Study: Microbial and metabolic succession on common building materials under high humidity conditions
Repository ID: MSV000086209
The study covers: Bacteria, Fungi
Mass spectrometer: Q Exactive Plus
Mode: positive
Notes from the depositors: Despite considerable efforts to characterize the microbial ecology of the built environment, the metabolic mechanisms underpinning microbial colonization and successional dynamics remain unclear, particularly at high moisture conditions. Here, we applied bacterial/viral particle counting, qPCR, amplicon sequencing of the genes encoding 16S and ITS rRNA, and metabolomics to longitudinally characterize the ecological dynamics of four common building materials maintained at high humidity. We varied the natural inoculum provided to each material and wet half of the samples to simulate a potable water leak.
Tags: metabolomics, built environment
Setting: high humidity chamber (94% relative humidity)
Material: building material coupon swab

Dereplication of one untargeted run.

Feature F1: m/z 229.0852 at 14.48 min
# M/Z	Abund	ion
55.935	5
72.938	5
83.086	5
95.086	6
101.965	6
105.034	52	C7H5O+
108.045	7
113.964	30
115.964	23
116.964	7
119.975	6
121.973	6
130.979	5
135.945	5
141.959	16
144.995	5
145.930	6
147.952	7
149.060	7	C9H9O2+ loss of C5H4O
151.039	100	C8H7O3+ loss of C6H6
163.005	6
163.940	31
164.942	17
164.984	4
189.021	6
206.941	5
207.032	9
229.085	77	precursor
What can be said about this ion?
Ion C14H13O3+, likely [M+H]+ of C14H12O3; structure open. Class: Benzene and substituted derivatives.
Candidates for C14H12O3 [M+H]+, with the chance of each: oxybenzone, COc1ccc(C(=O)c2ccccc2)c(O)c1: 0.41; (2,5-dihydroxy-4-methylphenyl)-phenylmethanone, Cc1cc(O)c(C(=O)c2ccccc2)cc1O: 0.03; not listed: 0.56

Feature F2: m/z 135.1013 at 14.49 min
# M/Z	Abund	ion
59.050	4	C3H7O+ loss of C3H8O2
73.065	100	C4H9O+ loss of C2H6O2
89.060	23	C4H9O2+ loss of C2H6O
What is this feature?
Ion formula C6H15O3+; adduct and structure open. Class: Organooxygen compounds.

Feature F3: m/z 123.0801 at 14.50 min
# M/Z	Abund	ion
56.965	40
67.055	9	C5H7+ loss of C3H4O
70.013	21
79.018	100	C5H3O+ loss of C3H8
79.055	12	C6H7+ loss of C2H4O
81.070	21	C6H9+ loss of C2H2O
88.023	51
95.049	4	C6H7O+ loss of C2H4
95.086	24	C7H11+ loss of CO
105.070	4	C8H9+ loss of H2O
108.057	13	C7H8O+•
123.080	83	precursor
Which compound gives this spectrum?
Ion C8H11O+, likely [M+H]+ of C8H10O; structure open.

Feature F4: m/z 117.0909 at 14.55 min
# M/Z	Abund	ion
57.935	10
59.050	100	C3H7O+ loss of C3H6O
72.045	15
72.081	9
73.065	29	C4H9O+ loss of C2H4O
75.027	9
88.076	10
89.055	9
89.060	63	C4H9O2+ loss of C2H4
89.079	10
98.961	7
100.112	32
113.964	27
117.091	15	precursor
Annotation?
Ion formula C6H13O2+; adduct and structure open.

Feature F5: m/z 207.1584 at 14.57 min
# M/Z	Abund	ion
59.050	19	C3H7O+
73.065	100	C4H9O+
84.960	33
115.964	4
116.963	8
125.986	10
134.974	3
160.989	8
179.000	13
Best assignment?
Ion C10H23O4+, likely [M+H]+ of C10H22O4; structure open. Class: Organooxygen compounds.
Candidates for C10H22O4 [M+H]+, with the chance of each: COCC(C)OCC(C)OCC(C)O: 0.19; 2-[2-(2-methoxypropoxy)propoxy]propan-1-ol, COC(C)COC(C)COC(C)CO: 0.04; 1-[2-(2-methoxypropoxy)propoxy]propan-2-ol, COC(C)COC(C)COCC(C)O: 0.03; not listed: 0.74

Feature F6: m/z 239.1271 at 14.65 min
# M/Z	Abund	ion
59.050	32	C3H7O+
89.060	4	C4H9O2+
91.055	11	C7H7+
95.085	3
101.060	2
103.076	14	C5H11O2+
105.034	100	C7H5O+
106.037	3
113.964	13
116.963	3
119.086	3
137.964	3
149.023	10
149.059	5	C9H9O2+ loss of C4H10O2
155.974	4
158.066	2
163.075	83	C10H11O2+ loss of C3H8O2
183.101	2
193.016	4
198.021	15
216.031	17
220.907	8
221.084	9
Identity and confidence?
Ion C13H19O4+, likely [M+H]+ of C13H18O4; structure open.
Candidates for C13H18O4 [M+H]+, with the chance of each: 2-[2-(2-methoxyethoxy)ethoxy]-1-phenylethanone, COCCOCCOCC(=O)c1ccccc1: 0.14; 1-(2-hydroxypropoxy)propan-2-yl benzoate, CC(O)COCC(C)OC(=O)c1ccccc1: 0.09; not listed: 0.77

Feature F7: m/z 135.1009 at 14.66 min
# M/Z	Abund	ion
59.050	3
73.065	100	C4H9O+ loss of C2H6O2
74.069	3
89.060	21	C4H9O2+ loss of C2H6O
107.049	2
113.964	2
117.091	3
What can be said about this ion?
Ion formula C6H15O3+; adduct and structure open. Class: Organooxygen compounds.

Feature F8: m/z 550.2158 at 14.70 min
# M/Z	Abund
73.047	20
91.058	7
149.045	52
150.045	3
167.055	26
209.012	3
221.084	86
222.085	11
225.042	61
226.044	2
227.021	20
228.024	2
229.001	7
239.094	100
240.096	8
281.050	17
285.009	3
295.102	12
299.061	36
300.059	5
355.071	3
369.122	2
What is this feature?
No annotation.

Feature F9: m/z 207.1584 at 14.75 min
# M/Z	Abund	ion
59.050	17	C3H7O+
73.065	100	C4H9O+
84.960	15
101.060	3
116.963	8
125.986	4
134.974	3
160.989	7
178.999	13
189.164	4
Identity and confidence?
Ion C10H23O4+, likely [M+H]+ of C10H22O4; structure open. Class: Organooxygen compounds.
Candidates for C10H22O4 [M+H]+, with the chance of each: COCC(C)OCC(C)OCC(C)O: 0.42; 2-[2-(2-methoxypropoxy)propoxy]propan-1-ol, COC(C)COC(C)COC(C)CO: 0.08; 1-[2-(2-methoxypropoxy)propoxy]propan-2-ol, COC(C)COC(C)COCC(C)O: 0.04; 1-[2-(1-methoxypropan-2-yloxy)propoxy]propan-2-ol, COCC(C)OC(C)COCC(C)O: 0.03; 1-[1-(2-methoxypropoxy)propan-2-yloxy]propan-2-ol, COC(C)COCC(C)OCC(C)O: 0.03; not listed: 0.40

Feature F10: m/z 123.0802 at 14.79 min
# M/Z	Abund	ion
56.965	29
67.055	11	C5H7+ loss of C3H4O
70.013	20
79.018	77	C5H3O+ loss of C3H8
79.055	18	C6H7+ loss of C2H4O
81.070	35	C6H9+ loss of C2H2O
88.023	33
89.060	2
95.049	6	C6H7O+ loss of C2H4
95.086	25	C7H11+ loss of CO
100.025	2
105.070	7	C8H9+ loss of H2O
108.057	13	C7H8O+•
123.080	100	precursor
Which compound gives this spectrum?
Ion C8H11O+, likely [M+H]+ of C8H10O; structure open.

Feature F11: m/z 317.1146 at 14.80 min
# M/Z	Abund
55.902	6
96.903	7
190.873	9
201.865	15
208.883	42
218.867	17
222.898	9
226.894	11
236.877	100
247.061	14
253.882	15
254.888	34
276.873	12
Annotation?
Unassigned.

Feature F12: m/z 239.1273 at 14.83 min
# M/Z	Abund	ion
59.050	47	C3H7O+
89.060	7	C4H9O2+
90.025	3
91.054	7	C7H7+
95.050	3
95.086	3
101.060	3
103.076	18	C5H11O2+
105.034	100	C7H5O+
106.037	3
107.086	2
113.964	7
117.959	2
119.086	3
123.081	2
133.085	2
137.964	3
149.024	8
149.060	8	C9H9O2+ loss of C4H10O2
155.974	3
162.969	3
163.075	84	C10H11O2+ loss of C3H8O2
164.078	4
193.016	10
198.020	14
216.032	8
220.907	7
221.084	8
What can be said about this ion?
Ion C13H19O4+, likely [M+H]+ of C13H18O4; structure open.
Candidates for C13H18O4 [M+H]+, with the chance of each: 2-[2-(2-methoxyethoxy)ethoxy]-1-phenylethanone, COCCOCCOCC(=O)c1ccccc1: 0.14; 1-(2-hydroxypropoxy)propan-2-yl benzoate, CC(O)COCC(C)OC(=O)c1ccccc1: 0.09; not listed: 0.77
